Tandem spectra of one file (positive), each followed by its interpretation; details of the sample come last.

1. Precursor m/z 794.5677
184.0728 694 C5H15NO4P+
653.5490 999 C43H73O4+
735.5211 52
Interpretation: The ion is C45H81NO8P+. RT = 436 s

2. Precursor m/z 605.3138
159.0793 9 C11H11O+
193.0396 9
213.1651 11
215.1418 26 C15H19O+
223.0510 58 C11H12O3P+
241.0622 15
243.1732 13 C17H23O+
271.2056 70 C19H27O+
279.1138 171 C15H20O3P+
297.1249 26
335.1769 137 C19H28O3P+
343.0844 21
361.0954 12
399.1455 8
437.1264 12
493.1894 26
549.2490 41
603.3846 13
605.3131 999 C33H51O6P2+ (precursor)
Interpretation: [M+H]+ of C33H50O6P2. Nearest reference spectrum Bis (2,4-di-tert-butylphenyl) pentaerythritol diphosphite, CC(C)(C)c1ccc(OP2OCC3(CO2)COP(Oc2ccc(C(C)(C)C)cc2C(C)(C)C)OC3)c(C(C)(C)C)c1; the fit is partial, so an isomer is as likely. RT = 438 s

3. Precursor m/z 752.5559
294.3139 18 C20H40N+
307.2983 14 C21H39O+
361.2735 352 C23H37O3+
392.2913 228 C20H43NO4P+
484.2770 23
611.5327 105
734.5541 15
752.5571 999 C43H79NO7P+ (precursor)
Interpretation: Lipid PE O-38:5 (C43H78NO7P, [M+H]+); chains and positions are not fixed. RT = 439 s

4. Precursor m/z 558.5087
285.2426 262 C17H33O3+
313.2741 444 C19H37O3+
523.4720 999 C33H63O4+
558.5118 220 C33H68NO5+ (precursor)
Interpretation: Fragments are those of a diacylglycerol. Mass fits DG 14:0_16:0, C33H64O5, as [M+NH4]+. RT = 443 s

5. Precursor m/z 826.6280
184.0725 125 C5H15NO4P+
504.3479 5
664.6315 7
767.4919 51
808.6453 6
823.9602 7
826.6266 999 C47H89NO8P+ (precursor)
Interpretation: The ion is C47H89NO8P+. Class: Glycerophospholipids. RT = 445 s

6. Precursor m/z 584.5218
285.2420 282 C17H33O3+
311.2577 309 C19H35O3+
313.2735 333 C19H37O3+
339.2881 299 C21H39O3+
549.4864 999 C35H65O4+
567.4968 95 C35H67O5+
584.5245 394 C35H70NO5+ (precursor)
Interpretation: [M+NH4]+ of DG 32:1, C35H66O5 (rule-based lipid annotation). RT = 446 s

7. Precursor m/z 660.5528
287.2351 43 C20H31O+
289.2511 38 C20H33O+
311.2568 47 C19H35O3+
337.2736 245 C21H37O3+
339.2879 261 C21H39O3+
361.2744 101 C23H37O3+
363.2879 143 C23H39O3+
365.3054 27 C23H41O3+
389.3032 45 C25H41O3+
625.5181 562 C41H69O4+
643.5284 663 C41H71O5+
660.5549 999 C41H74NO5+ (precursor)
Interpretation: Fragments are those of a diacylglycerol. Mass fits DG 38:5, C41H70O5, as [M+NH4]+. RT = 450 s

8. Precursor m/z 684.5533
293.2274 53 C22H29+
311.2369 92 C22H31O+
337.2727 38 C21H37O3+
339.2884 915 C21H39O3+
385.2740 94 C25H37O3+
649.5168 259 C43H69O4+
667.5290 255 C43H71O5+
684.5529 999 C43H74NO5+ (precursor)
Interpretation: Lipid: DG 18:1_22:6 (C43H70O5, [M+NH4]+). Chain lengths come from the fragments; sn-positions and double-bond positions are open. RT = 452 s

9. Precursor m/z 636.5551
337.2728 490 C21H37O3+
339.2884 533 C21H39O3+
601.5170 999 C39H69O4+
619.5294 265 C39H71O5+
636.5544 658 C39H74NO5+ (precursor)
Interpretation: Level 3: DG 18:1_18:2 | C39H70O5 | [M+NH4]+. RT = 457 s

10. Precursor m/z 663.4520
327.0768 21
383.1411 51 C22H24O4P+
439.2004 142 C26H32O4P+
495.2647 440 C30H40O4P+
551.3267 403 C34H48O4P+
607.3895 428 C38H56O4P+
663.4523 999 C42H64O4P+ (precursor)
Interpretation: Neutral formula C42H63O4P ([M+H]+); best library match Tris(2,4-di-tert-butylphenyl)phosphate, SMILES CC(C)(C)c1ccc(OP(=O)(Oc2ccc(C(C)(C)C)cc2C(C)(C)C)Oc2ccc(C(C)(C)C)cc2C(C)(C)C)c(C(C)(C)C)c1. RT = 457 s

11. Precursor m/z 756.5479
184.0728 102 C5H15NO4P+
365.2897 5
392.2883 6
393.3010 6
469.3533 14
495.3128 9
551.5043 10
565.5233 27 C39H67NO+•
573.4735 10
615.5631 107
696.4586 34
697.4695 17
756.5557 999 C42H79NO8P+ (precursor)
Interpretation: [M+H]+ of PC 34:3, C42H78NO8P (rule-based lipid annotation). RT = 457 s

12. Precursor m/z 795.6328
612.5635 120
736.5574 218 C41H80NNaO6P+
795.6307 999 C44H89N2NaO6P+ (precursor)
Interpretation: Likely formula C44H89N2O6P ([M+Na]+, ion C44H89N2NaO6P+). RT = 457 s

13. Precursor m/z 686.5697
199.1446 32
295.2467 41
311.2597 26
313.2502 67 C22H33O+
337.2675 26
339.2907 291 C24H37N+•
359.2668 28
365.3105 26
387.2900 207 C25H39O3+
389.3006 84
651.5296 392 C43H71O4+
669.5427 637 C43H73O5+
686.5714 999 C43H76NO5+ (precursor)
Interpretation: The ion is C43H76NO5+. RT = 461 s

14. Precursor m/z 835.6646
652.5980 124
776.5905 220 C44H84NNaO6P+
835.6639 999 C47H93N2NaO6P+ (precursor)
Interpretation: Lipid SM 42:2;O2 (C47H93N2O6P, [M+Na]+); chains and positions are not fixed. RT = 465 s

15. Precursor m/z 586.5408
313.2721 999 C19H37O3+
551.5028 983 C35H67O4+
569.5102 55 C35H69O5+
586.5374 322 C35H72NO5+ (precursor)
Interpretation: Fragments are those of a diacylglycerol. Mass fits DG 16:0_16:0, C35H68O5, as [M+NH4]+. Branching and the place of the chain on the backbone are not determined. RT = 469 s

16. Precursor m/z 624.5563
325.2743 119 C20H37O3+
327.2887 128 C20H39O3+
337.2725 98 C21H37O3+
339.2882 181 C21H39O3+
589.5173 999 C38H69O4+
624.5557 324 C38H74NO5+ (precursor)
Interpretation: Likely formula C38H70O5 ([M+NH4]+, ion C38H74NO5+). Class: Glycerolipids. RT = 472 s

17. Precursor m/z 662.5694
289.2498 73
313.2706 96
337.2729 163 C21H37O3+
339.2895 474 C21H39O3+
363.2863 188 C23H39O3+
365.3056 60 C23H41O3+
627.5331 999 C41H71O4+
645.5453 531 C41H73O5+
662.5682 850 C41H76NO5+ (precursor)
Interpretation: Level 3: DG 38:4 | C41H72O5 | [M+NH4]+. RT = 474 s

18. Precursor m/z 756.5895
184.0706 300
322.3420 108
335.3397 55
337.2766 999 C24H35N+•
339.2876 52 C21H39O3+
420.3206 944 C22H47NO4P+
615.5684 503 C41H75O3+
738.5770 61 C43H81NO6P+
Interpretation: The ion is C43H83NO7P+. Class: Glycerophospholipids. RT = 474 s

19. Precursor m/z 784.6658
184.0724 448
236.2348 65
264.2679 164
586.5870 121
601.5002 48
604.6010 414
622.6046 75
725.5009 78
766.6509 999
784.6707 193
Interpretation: No annotation. RT = 474 s

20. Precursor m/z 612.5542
313.2735 659 C19H37O3+
339.2895 627 C21H39O3+
577.5179 999 C37H69O4+
595.5287 103 C37H71O5+
612.5549 308 C37H74NO5+ (precursor)
Interpretation: Fragments are those of a diacylglycerol. Mass fits DG 16:0_18:1, C37H70O5, as [M+NH4]+. RT = 477 s

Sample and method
Organism: Homo sapiens
Material: plasma
Project: Metabolomics Workbench ST000708 - GNPS - Metabolic effects of weight reduction of very low energy diet vs dietary counseling
MassIVE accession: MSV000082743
